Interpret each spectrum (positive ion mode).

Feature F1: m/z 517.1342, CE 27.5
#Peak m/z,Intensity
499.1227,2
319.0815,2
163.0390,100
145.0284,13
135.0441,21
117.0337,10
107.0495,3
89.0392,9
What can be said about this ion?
[M+H]+ of C25H24O12: Isochlorogenic acid A, O=C(C=Cc1ccc(O)c(O)c1)OC1CC(O)(C(=O)O)CC(OC(=O)C=Cc2ccc(O)c(O)c2)C1O, or an isomer much like it. Class: Organooxygen compounds.
Ranked candidates for C25H24O12 [M+H]+: Isochlorogenic acid A, O=C(C=Cc1ccc(O)c(O)c1)OC1CC(O)(C(=O)O)CC(OC(=O)C=Cc2ccc(O)c(O)c2)C1O 0.42 | 3,4-di-O-caffeoylquinic acid, O=C(C=Cc1ccc(O)c(O)c1)OC1CC(O)(C(=O)O)CC(O)C1OC(=O)C=Cc1ccc(O)c(O)c1 0.17 | Cynarin, O=C(C=Cc1ccc(O)c(O)c1)OC1CC(OC(=O)C=Cc2ccc(O)c(O)c2)(C(=O)O)CC(O)C1O 0.13 | 1,4-Dicaffeoylquinic acid, O=C(C=Cc1ccc(O)c(O)c1)OC1C(O)CC(OC(=O)C=Cc2ccc(O)c(O)c2)(C(=O)O)CC1O 0.06 | none of these 0.22
Assigned peaks: m/z 163.0390 C9H7O3+ | m/z 145.0284 C9H5O2+ | m/z 135.0441 C8H7O2+ | m/z 117.0337 C8H5O+ | m/z 89.0392 C7H5+

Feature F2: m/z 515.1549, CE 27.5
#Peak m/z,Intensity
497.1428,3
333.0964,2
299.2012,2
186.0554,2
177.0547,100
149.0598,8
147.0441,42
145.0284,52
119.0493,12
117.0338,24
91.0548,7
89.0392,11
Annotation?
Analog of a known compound (COc1ccc(C=CC(=O)OC2C(O)CC(O)(C(=O)O)CC2OC(=O)C=Cc2ccc(O)c(O)c2)cc1O); mass difference -15.9949, -O. That gives C26H26O11 ([M+H]+). Likely change: one oxygen fewer (a deoxy form). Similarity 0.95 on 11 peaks.
Assigned peaks: m/z 177.0547 C10H9O3+ | m/z 149.0598 C9H9O2+ | m/z 147.0441 C9H7O2+ | m/z 145.0284 C9H5O2+ | m/z 119.0493 C8H7O+ | m/z 117.0338 C8H5O+ | m/z 91.0548 C7H7+ | m/z 89.0392 C7H5+

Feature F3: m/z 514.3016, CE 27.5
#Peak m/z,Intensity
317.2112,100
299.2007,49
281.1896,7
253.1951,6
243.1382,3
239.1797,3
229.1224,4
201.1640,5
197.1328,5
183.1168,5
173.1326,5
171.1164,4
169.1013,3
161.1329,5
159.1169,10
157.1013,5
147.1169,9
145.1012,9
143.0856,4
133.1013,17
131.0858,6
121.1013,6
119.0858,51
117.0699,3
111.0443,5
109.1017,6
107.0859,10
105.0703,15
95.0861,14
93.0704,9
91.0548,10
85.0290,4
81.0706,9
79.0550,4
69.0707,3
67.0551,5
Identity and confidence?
Ion formula C26H44NO9+; adduct and structure open.
Assigned peaks: m/z 317.2112 C20H29O3+ | m/z 281.1896 C20H25O+ | m/z 253.1951 C19H25+ | m/z 201.1640 C15H21+ | m/z 197.1328 C15H17+ | m/z 183.1168 C14H15+ | m/z 173.1326 C13H17+ | m/z 171.1164 C13H15+ | m/z 161.1329 C12H17+ | m/z 159.1169 C12H15+ | m/z 157.1013 C12H13+ | m/z 147.1169 C11H15+ | m/z 145.1012 C11H13+ | m/z 133.1013 C10H13+ | m/z 131.0858 C10H11+ | m/z 121.1013 C9H13+ | m/z 119.0858 C9H11+ | m/z 111.0443 C6H7O2+ | m/z 109.1017 C8H13+ | m/z 107.0859 C8H11+ | m/z 105.0703 C8H9+ | m/z 95.0861 C7H11+ | m/z 93.0704 C7H9+ | m/z 91.0548 C7H7+ | m/z 81.0706 C6H9+ | m/z 67.0551 C5H7+

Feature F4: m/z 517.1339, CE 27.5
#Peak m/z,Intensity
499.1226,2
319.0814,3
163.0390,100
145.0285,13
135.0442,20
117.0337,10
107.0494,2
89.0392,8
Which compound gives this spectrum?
[M+H]+ of C25H24O12: Isochlorogenic acid A, O=C(C=Cc1ccc(O)c(O)c1)OC1CC(O)(C(=O)O)CC(OC(=O)C=Cc2ccc(O)c(O)c2)C1O, or an isomer much like it.
Ranked candidates for C25H24O12 [M+H]+: Isochlorogenic acid A, O=C(C=Cc1ccc(O)c(O)c1)OC1CC(O)(C(=O)O)CC(OC(=O)C=Cc2ccc(O)c(O)c2)C1O 0.42 | 3,4-di-O-caffeoylquinic acid, O=C(C=Cc1ccc(O)c(O)c1)OC1CC(O)(C(=O)O)CC(O)C1OC(=O)C=Cc1ccc(O)c(O)c1 0.17 | Cynarin, O=C(C=Cc1ccc(O)c(O)c1)OC1CC(OC(=O)C=Cc2ccc(O)c(O)c2)(C(=O)O)CC(O)C1O 0.13 | 1,4-Dicaffeoylquinic acid, O=C(C=Cc1ccc(O)c(O)c1)OC1C(O)CC(OC(=O)C=Cc2ccc(O)c(O)c2)(C(=O)O)CC1O 0.06 | none of these 0.22
Assigned peaks: m/z 163.0390 C9H7O3+ | m/z 145.0285 C9H5O2+ | m/z 135.0442 C8H7O2+ | m/z 117.0337 C8H5O+ | m/z 89.0392 C7H5+

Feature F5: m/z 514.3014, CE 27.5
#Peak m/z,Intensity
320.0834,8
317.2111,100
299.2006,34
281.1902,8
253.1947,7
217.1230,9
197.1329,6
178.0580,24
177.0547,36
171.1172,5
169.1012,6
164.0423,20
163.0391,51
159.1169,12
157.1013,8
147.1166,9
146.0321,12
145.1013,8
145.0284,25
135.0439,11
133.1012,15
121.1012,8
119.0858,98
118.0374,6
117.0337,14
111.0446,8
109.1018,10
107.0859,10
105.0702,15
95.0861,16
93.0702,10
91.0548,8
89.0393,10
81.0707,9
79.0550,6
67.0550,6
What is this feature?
Ion C26H44NO9+, likely [M+NH4]+ of C26H40O9; structure open.
Assigned peaks: m/z 317.2111 C20H29O3+ | m/z 281.1902 C20H25O+ | m/z 217.1230 C14H17O2+ | m/z 197.1329 C15H17+ | m/z 177.0547 C10H9O3+ | m/z 171.1172 C13H15+ | m/z 169.1012 C13H13+ | m/z 163.0391 C9H7O3+ | m/z 159.1169 C12H15+ | m/z 157.1013 C12H13+ | m/z 147.1166 C11H15+ | m/z 145.1013 C11H13+ | m/z 145.0284 C9H5O2+ | m/z 135.0439 C8H7O2+ | m/z 133.1012 C10H13+ | m/z 121.1012 C9H13+ | m/z 119.0858 C9H11+ | m/z 117.0337 C8H5O+ | m/z 111.0446 C6H7O2+ | m/z 109.1018 C8H13+ | m/z 107.0859 C8H11+ | m/z 105.0702 C8H9+ | m/z 95.0861 C7H11+ | m/z 93.0702 C7H9+ | m/z 91.0548 C7H7+ | m/z 89.0393 C7H5+ | m/z 81.0707 C6H9+ | m/z 79.0550 C6H7+ | m/z 67.0550 C5H7+

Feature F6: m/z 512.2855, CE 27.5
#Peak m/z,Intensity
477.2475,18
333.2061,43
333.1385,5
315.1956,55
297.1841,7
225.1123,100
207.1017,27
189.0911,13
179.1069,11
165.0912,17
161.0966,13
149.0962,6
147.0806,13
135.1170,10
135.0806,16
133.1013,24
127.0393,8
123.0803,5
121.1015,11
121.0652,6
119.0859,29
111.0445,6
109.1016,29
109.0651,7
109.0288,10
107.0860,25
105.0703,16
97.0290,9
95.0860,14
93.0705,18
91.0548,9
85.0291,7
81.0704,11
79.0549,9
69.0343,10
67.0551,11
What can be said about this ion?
Ion C26H42NO9+, likely [M+NH4]+ of C26H38O9; structure open.
Assigned peaks: m/z 333.2061 C20H29O4+ | m/z 315.1956 C20H27O3+ | m/z 225.1123 C12H17O4+ | m/z 207.1017 C12H15O3+ | m/z 189.0911 C12H13O2+ | m/z 179.1069 C11H15O2+ | m/z 165.0912 C10H13O2+ | m/z 161.0966 C11H13O+ | m/z 149.0962 C10H13O+ | m/z 147.0806 C10H11O+ | m/z 135.1170 C10H15+ | m/z 135.0806 C9H11O+ | m/z 133.1013 C10H13+ | m/z 127.0393 C6H7O3+ | m/z 123.0803 C8H11O+ | m/z 121.1015 C9H13+ | m/z 121.0652 C8H9O+ | m/z 119.0859 C9H11+ | m/z 111.0445 C6H7O2+ | m/z 109.1016 C8H13+ | m/z 109.0651 C7H9O+ | m/z 109.0288 C6H5O2+ | m/z 107.0860 C8H11+ | m/z 105.0703 C8H9+ | m/z 97.0290 C5H5O2+ | m/z 95.0860 C7H11+ | m/z 93.0705 C7H9+ | m/z 91.0548 C7H7+ | m/z 85.0291 C4H5O2+ | m/z 81.0704 C6H9+ | m/z 79.0549 C6H7+ | m/z 69.0343 C4H5O+ | m/z 67.0551 C5H7+

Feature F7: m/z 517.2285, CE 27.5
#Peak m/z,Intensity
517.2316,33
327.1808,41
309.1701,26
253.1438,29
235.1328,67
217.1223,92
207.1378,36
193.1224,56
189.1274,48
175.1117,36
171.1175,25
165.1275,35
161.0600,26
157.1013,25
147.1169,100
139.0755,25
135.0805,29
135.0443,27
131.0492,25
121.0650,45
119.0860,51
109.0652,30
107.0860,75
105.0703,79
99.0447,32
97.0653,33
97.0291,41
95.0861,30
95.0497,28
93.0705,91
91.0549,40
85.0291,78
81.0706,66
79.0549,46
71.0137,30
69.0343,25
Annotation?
Ion formula probably C24H37O12+.
Assigned peaks: m/z 517.2316 C24H37O12+ (precursor) | m/z 327.1808 C17H27O6+ | m/z 309.1701 C17H25O5+ | m/z 253.1438 C14H21O4+ | m/z 235.1328 C14H19O3+ | m/z 217.1223 C14H17O2+ | m/z 207.1378 C13H19O2+ | m/z 193.1224 C12H17O2+ | m/z 189.1274 C13H17O+ | m/z 175.1117 C12H15O+ | m/z 171.1175 C13H15+ | m/z 165.1275 C11H17O+ | m/z 161.0600 C10H9O2+ | m/z 157.1013 C12H13+ | m/z 147.1169 C11H15+ | m/z 139.0755 C8H11O2+ | m/z 135.0805 C9H11O+ | m/z 135.0443 C8H7O2+ | m/z 131.0492 C9H7O+ | m/z 121.0650 C8H9O+ | m/z 119.0860 C9H11+ | m/z 109.0652 C7H9O+ | m/z 107.0860 C8H11+ | m/z 105.0703 C8H9+ | m/z 99.0447 C5H7O2+ | m/z 97.0653 C6H9O+ | m/z 97.0291 C5H5O2+ | m/z 95.0861 C7H11+ | m/z 95.0497 C6H7O+ | m/z 93.0705 C7H9+ | m/z 91.0549 C7H7+ | m/z 85.0291 C4H5O2+ | m/z 81.0706 C6H9+ | m/z 79.0549 C6H7+ | m/z 71.0137 C3H3O2+ | m/z 69.0343 C4H5O+

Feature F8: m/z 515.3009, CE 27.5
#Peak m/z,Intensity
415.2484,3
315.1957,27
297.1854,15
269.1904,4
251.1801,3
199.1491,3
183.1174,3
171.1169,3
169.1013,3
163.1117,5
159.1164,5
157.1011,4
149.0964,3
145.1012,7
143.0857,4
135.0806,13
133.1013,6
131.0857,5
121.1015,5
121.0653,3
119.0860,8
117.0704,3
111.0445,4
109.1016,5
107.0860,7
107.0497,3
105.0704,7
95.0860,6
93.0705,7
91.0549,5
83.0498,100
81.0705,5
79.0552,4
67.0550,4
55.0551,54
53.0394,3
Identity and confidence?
Ion formula C30H43O7+; adduct and structure open.
Assigned peaks: m/z 315.1957 C20H27O3+ | m/z 297.1854 C20H25O2+ | m/z 163.1117 C11H15O+ | m/z 159.1164 C12H15+ | m/z 157.1011 C12H13+ | m/z 145.1012 C11H13+ | m/z 135.0806 C9H11O+ | m/z 133.1013 C10H13+ | m/z 131.0857 C10H11+ | m/z 121.1015 C9H13+ | m/z 119.0860 C9H11+ | m/z 109.1016 C8H13+ | m/z 107.0860 C8H11+ | m/z 105.0704 C8H9+ | m/z 95.0860 C7H11+ | m/z 93.0705 C7H9+ | m/z 91.0549 C7H7+ | m/z 83.0498 C5H7O+ | m/z 81.0705 C6H9+ | m/z 55.0551 C4H7+

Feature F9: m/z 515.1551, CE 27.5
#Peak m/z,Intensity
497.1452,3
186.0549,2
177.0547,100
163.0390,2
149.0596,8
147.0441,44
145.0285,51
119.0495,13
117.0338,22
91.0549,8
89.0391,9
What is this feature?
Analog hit: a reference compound | COc1ccc(C=CC(=O)OC2C(O)CC(O)(C(=O)O)CC2OC(=O)C=Cc2ccc(O)c(O)c2)cc1O | [M+H]+ | delta -15.9949 | -O. Likely C26H26O11, observed as [M+H]+. Probably one oxygen fewer (a deoxy form); the site is not known. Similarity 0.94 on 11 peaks.
Assigned peaks: m/z 497.1452 C26H25O10+ loss of H2O | m/z 177.0547 C10H9O3+ | m/z 163.0390 C9H7O3+ | m/z 149.0596 C9H9O2+ | m/z 147.0441 C9H7O2+ | m/z 145.0285 C9H5O2+ | m/z 119.0495 C8H7O+ | m/z 117.0338 C8H5O+ | m/z 91.0549 C7H7+ | m/z 89.0391 C7H5+

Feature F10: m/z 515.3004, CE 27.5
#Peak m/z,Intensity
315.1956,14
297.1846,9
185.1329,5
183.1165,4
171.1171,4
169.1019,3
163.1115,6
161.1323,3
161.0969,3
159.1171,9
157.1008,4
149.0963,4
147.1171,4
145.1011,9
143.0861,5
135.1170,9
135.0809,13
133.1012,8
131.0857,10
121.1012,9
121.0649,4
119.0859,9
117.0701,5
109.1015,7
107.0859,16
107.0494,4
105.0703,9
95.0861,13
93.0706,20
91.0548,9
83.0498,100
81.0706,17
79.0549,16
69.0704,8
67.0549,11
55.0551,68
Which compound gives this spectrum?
Ion formula C30H43O7+; adduct and structure open.
Assigned peaks: m/z 315.1956 C20H27O3+ | m/z 297.1846 C20H25O2+ | m/z 185.1329 C14H17+ | m/z 171.1171 C13H15+ | m/z 163.1115 C11H15O+ | m/z 159.1171 C12H15+ | m/z 157.1008 C12H13+ | m/z 145.1011 C11H13+ | m/z 143.0861 C11H11+ | m/z 135.1170 C10H15+ | m/z 135.0809 C9H11O+ | m/z 133.1012 C10H13+ | m/z 131.0857 C10H11+ | m/z 121.1012 C9H13+ | m/z 121.0649 C8H9O+ | m/z 119.0859 C9H11+ | m/z 117.0701 C9H9+ | m/z 109.1015 C8H13+ | m/z 107.0859 C8H11+ | m/z 105.0703 C8H9+ | m/z 95.0861 C7H11+ | m/z 93.0706 C7H9+ | m/z 91.0548 C7H7+ | m/z 83.0498 C5H7O+ | m/z 81.0706 C6H9+ | m/z 79.0549 C6H7+ | m/z 69.0704 C5H9+ | m/z 67.0549 C5H7+ | m/z 55.0551 C4H7+

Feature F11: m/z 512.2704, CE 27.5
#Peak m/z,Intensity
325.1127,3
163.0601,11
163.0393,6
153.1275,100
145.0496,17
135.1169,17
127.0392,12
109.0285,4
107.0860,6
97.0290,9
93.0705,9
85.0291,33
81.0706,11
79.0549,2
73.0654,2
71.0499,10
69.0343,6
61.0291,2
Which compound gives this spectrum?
Ion C22H42NO12+, likely [M+NH4]+ of C22H38O12; structure open.
Assigned peaks: m/z 163.0601 C6H11O5+ | m/z 163.0393 C9H7O3+ | m/z 153.1275 C10H17O+ | m/z 145.0496 C6H9O4+ | m/z 135.1169 C10H15+ | m/z 127.0392 C6H7O3+ | m/z 107.0860 C8H11+ | m/z 97.0290 C5H5O2+ | m/z 93.0705 C7H9+ | m/z 85.0291 C4H5O2+ | m/z 81.0706 C6H9+ | m/z 71.0499 C4H7O+ | m/z 69.0343 C4H5O+

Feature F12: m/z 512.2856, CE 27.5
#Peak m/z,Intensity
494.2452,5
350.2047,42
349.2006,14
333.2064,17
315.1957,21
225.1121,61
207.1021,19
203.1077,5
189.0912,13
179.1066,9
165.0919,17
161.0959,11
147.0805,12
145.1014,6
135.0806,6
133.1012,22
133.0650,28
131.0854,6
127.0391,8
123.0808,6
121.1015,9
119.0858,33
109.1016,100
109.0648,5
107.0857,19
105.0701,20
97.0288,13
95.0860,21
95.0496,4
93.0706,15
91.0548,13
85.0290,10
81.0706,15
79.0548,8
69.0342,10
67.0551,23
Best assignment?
Ion C26H42NO9+, likely [M+NH4]+ of C26H38O9; structure open.
Assigned peaks: m/z 349.2006 C20H29O5+ | m/z 333.2064 C20H29O4+ | m/z 315.1957 C20H27O3+ | m/z 225.1121 C12H17O4+ | m/z 207.1021 C12H15O3+ | m/z 203.1077 C13H15O2+ | m/z 189.0912 C12H13O2+ | m/z 179.1066 C11H15O2+ | m/z 165.0919 C10H13O2+ | m/z 161.0959 C11H13O+ | m/z 147.0805 C10H11O+ | m/z 145.1014 C11H13+ | m/z 135.0806 C9H11O+ | m/z 133.1012 C10H13+ | m/z 133.0650 C9H9O+ | m/z 131.0854 C10H11+ | m/z 127.0391 C6H7O3+ | m/z 123.0808 C8H11O+ | m/z 121.1015 C9H13+ | m/z 119.0858 C9H11+ | m/z 109.1016 C8H13+ | m/z 109.0648 C7H9O+ | m/z 107.0857 C8H11+ | m/z 105.0701 C8H9+ | m/z 97.0288 C5H5O2+ | m/z 95.0860 C7H11+ | m/z 95.0496 C6H7O+ | m/z 93.0706 C7H9+ | m/z 91.0548 C7H7+ | m/z 85.0290 C4H5O2+ | m/z 81.0706 C6H9+ | m/z 79.0548 C6H7+ | m/z 69.0342 C4H5O+ | m/z 67.0551 C5H7+

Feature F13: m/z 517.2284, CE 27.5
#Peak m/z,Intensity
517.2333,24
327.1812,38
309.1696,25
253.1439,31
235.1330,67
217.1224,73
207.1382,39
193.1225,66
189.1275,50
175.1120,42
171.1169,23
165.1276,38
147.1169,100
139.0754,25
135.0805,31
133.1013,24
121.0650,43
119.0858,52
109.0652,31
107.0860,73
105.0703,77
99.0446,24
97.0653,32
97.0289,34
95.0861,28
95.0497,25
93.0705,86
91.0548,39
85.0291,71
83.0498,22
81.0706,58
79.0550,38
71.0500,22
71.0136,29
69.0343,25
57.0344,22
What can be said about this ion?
Ion formula probably C24H37O12+.
Assigned peaks: m/z 517.2333 C24H37O12+ (precursor) | m/z 327.1812 C17H27O6+ | m/z 309.1696 C17H25O5+ | m/z 253.1439 C14H21O4+ | m/z 235.1330 C14H19O3+ | m/z 217.1224 C14H17O2+ | m/z 207.1382 C13H19O2+ | m/z 193.1225 C12H17O2+ | m/z 189.1275 C13H17O+ | m/z 175.1120 C12H15O+ | m/z 171.1169 C13H15+ | m/z 165.1276 C11H17O+ | m/z 147.1169 C11H15+ | m/z 139.0754 C8H11O2+ | m/z 135.0805 C9H11O+ | m/z 133.1013 C10H13+ | m/z 121.0650 C8H9O+ | m/z 119.0858 C9H11+ | m/z 109.0652 C7H9O+ | m/z 107.0860 C8H11+ | m/z 105.0703 C8H9+ | m/z 99.0446 C5H7O2+ | m/z 97.0653 C6H9O+ | m/z 97.0289 C5H5O2+ | m/z 95.0861 C7H11+ | m/z 95.0497 C6H7O+ | m/z 93.0705 C7H9+ | m/z 91.0548 C7H7+ | m/z 85.0291 C4H5O2+ | m/z 83.0498 C5H7O+ | m/z 81.0706 C6H9+ | m/z 79.0550 C6H7+ | m/z 71.0500 C4H7O+ | m/z 71.0136 C3H3O2+ | m/z 69.0343 C4H5O+ | m/z 57.0344 C3H5O+

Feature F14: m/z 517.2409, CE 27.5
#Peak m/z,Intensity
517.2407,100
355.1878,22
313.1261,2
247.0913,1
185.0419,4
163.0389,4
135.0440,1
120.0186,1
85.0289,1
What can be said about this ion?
Ion C26H38NaO9+, likely [M+Na]+ of C26H38O9; structure open.
Ranked candidates for C26H38O9 [M+Na]+: Sordaricin-1-glucose ester, CC(C)C1=CC2CC3(C=O)C4CCC(C)C4CC2(CO)C13C(=O)OC1OC(CO)C(O)C(O)C1O 0.30 | C=C1CCC2C(C)(C(=O)OC3OC(CO)C(O)C(O)C3O)CCCC2(C)C1CCC1=CCOC1=O 0.13 | C=C1CCC2C(C)(C(=O)OC3OC(CO)C(O)C(O)C3O)CCCC2(C)C1CCC1=CC(=O)OC1 0.03 | none of these 0.54
Assigned peaks: m/z 517.2407 C26H38NaO9+ (precursor) | m/z 355.1878 C20H28NaO4+ | m/z 313.1261 C13H22NaO7+ | m/z 185.0419 C6H10NaO5+ | m/z 163.0389 C9H7O3+

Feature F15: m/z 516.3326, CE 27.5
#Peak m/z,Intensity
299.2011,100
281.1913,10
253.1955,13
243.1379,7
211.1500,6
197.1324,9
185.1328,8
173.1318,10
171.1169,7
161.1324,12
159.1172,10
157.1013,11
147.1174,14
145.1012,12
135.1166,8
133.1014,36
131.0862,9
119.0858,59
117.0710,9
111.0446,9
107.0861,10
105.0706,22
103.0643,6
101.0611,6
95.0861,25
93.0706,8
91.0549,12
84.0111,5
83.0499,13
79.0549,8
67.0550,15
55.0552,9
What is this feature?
Ion C30H46NO6+, likely [M+NH4]+ of C30H42O6; structure open. Class: Prenol lipids.
Assigned peaks: m/z 299.2011 C20H27O2+ | m/z 281.1913 C20H25O+ | m/z 253.1955 C19H25+ | m/z 243.1379 C16H19O2+ | m/z 197.1324 C15H17+ | m/z 185.1328 C14H17+ | m/z 171.1169 C13H15+ | m/z 161.1324 C12H17+ | m/z 159.1172 C12H15+ | m/z 157.1013 C12H13+ | m/z 147.1174 C11H15+ | m/z 145.1012 C11H13+ | m/z 135.1166 C10H15+ | m/z 133.1014 C10H13+ | m/z 131.0862 C10H11+ | m/z 119.0858 C9H11+ | m/z 117.0710 C9H9+ | m/z 111.0446 C6H7O2+ | m/z 107.0861 C8H11+ | m/z 105.0706 C8H9+ | m/z 95.0861 C7H11+ | m/z 93.0706 C7H9+ | m/z 91.0549 C7H7+ | m/z 83.0499 C5H7O+ | m/z 79.0549 C6H7+ | m/z 67.0550 C5H7+ | m/z 55.0552 C4H7+

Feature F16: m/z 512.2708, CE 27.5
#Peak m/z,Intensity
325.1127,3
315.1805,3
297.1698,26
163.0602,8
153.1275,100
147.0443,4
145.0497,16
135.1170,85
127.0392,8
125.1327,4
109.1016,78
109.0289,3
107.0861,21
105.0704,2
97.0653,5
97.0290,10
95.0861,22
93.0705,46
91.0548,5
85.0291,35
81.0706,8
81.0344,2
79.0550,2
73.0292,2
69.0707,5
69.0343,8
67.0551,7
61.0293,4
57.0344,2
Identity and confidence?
Ion C22H42NO12+, likely [M+NH4]+ of C22H38O12; structure open.
Assigned peaks: m/z 163.0602 C6H11O5+ | m/z 153.1275 C10H17O+ | m/z 145.0497 C6H9O4+ | m/z 135.1170 C10H15+ | m/z 127.0392 C6H7O3+ | m/z 109.1016 C8H13+ | m/z 107.0861 C8H11+ | m/z 97.0653 C6H9O+ | m/z 97.0290 C5H5O2+ | m/z 95.0861 C7H11+ | m/z 93.0705 C7H9+ | m/z 91.0548 C7H7+ | m/z 85.0291 C4H5O2+ | m/z 81.0706 C6H9+ | m/z 69.0707 C5H9+ | m/z 69.0343 C4H5O+ | m/z 67.0551 C5H7+

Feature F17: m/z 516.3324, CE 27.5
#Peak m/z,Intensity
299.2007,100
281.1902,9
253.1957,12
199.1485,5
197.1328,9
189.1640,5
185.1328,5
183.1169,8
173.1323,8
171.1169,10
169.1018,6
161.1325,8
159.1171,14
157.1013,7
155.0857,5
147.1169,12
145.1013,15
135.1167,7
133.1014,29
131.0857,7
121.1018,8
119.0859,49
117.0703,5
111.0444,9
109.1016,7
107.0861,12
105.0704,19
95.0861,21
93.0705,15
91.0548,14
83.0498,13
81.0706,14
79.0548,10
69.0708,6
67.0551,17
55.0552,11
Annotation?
Ion C30H46NO6+, likely [M+NH4]+ of C30H42O6; structure open. Class: Prenol lipids.
Assigned peaks: m/z 299.2007 C20H27O2+ | m/z 281.1902 C20H25O+ | m/z 253.1957 C19H25+ | m/z 199.1485 C15H19+ | m/z 197.1328 C15H17+ | m/z 189.1640 C14H21+ | m/z 185.1328 C14H17+ | m/z 183.1169 C14H15+ | m/z 173.1323 C13H17+ | m/z 171.1169 C13H15+ | m/z 169.1018 C13H13+ | m/z 161.1325 C12H17+ | m/z 159.1171 C12H15+ | m/z 157.1013 C12H13+ | m/z 155.0857 C12H11+ | m/z 147.1169 C11H15+ | m/z 145.1013 C11H13+ | m/z 135.1167 C10H15+ | m/z 133.1014 C10H13+ | m/z 131.0857 C10H11+ | m/z 121.1018 C9H13+ | m/z 119.0859 C9H11+ | m/z 117.0703 C9H9+ | m/z 111.0444 C6H7O2+ | m/z 109.1016 C8H13+ | m/z 107.0861 C8H11+ | m/z 105.0704 C8H9+ | m/z 95.0861 C7H11+ | m/z 93.0705 C7H9+ | m/z 91.0548 C7H7+ | m/z 83.0498 C5H7O+ | m/z 81.0706 C6H9+ | m/z 79.0548 C6H7+ | m/z 69.0708 C5H9+ | m/z 67.0551 C5H7+ | m/z 55.0552 C4H7+

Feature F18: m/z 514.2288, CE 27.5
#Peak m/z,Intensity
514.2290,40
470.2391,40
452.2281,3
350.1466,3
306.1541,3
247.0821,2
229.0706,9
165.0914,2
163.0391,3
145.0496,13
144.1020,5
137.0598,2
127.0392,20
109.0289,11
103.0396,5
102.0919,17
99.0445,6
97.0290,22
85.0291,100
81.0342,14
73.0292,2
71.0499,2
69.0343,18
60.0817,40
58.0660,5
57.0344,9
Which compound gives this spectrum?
Ion formula C24H36NO11+; adduct and structure open.
Assigned peaks: m/z 514.2290 C24H36NO11+ (precursor) | m/z 470.2391 C23H36NO9+ loss of CO2 | m/z 229.0706 C10H13O6+ | m/z 145.0496 C6H9O4+ | m/z 144.1020 C7H14NO2+ | m/z 127.0392 C6H7O3+ | m/z 109.0289 C6H5O2+ | m/z 103.0396 C4H7O3+ | m/z 102.0919 C5H12NO+ | m/z 99.0445 C5H7O2+ | m/z 97.0290 C5H5O2+ | m/z 85.0291 C4H5O2+ | m/z 81.0342 C5H5O+ | m/z 69.0343 C4H5O+ | m/z 60.0817 C3H10N+ | m/z 58.0660 C3H8N+ | m/z 57.0344 C3H5O+

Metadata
Organism listed for the study: Solidago canadensis
Mass spectrometer: Q Exactive
Dataset: Reference metabolome of Solidago canadensis, several tissues, redundant spectra removed
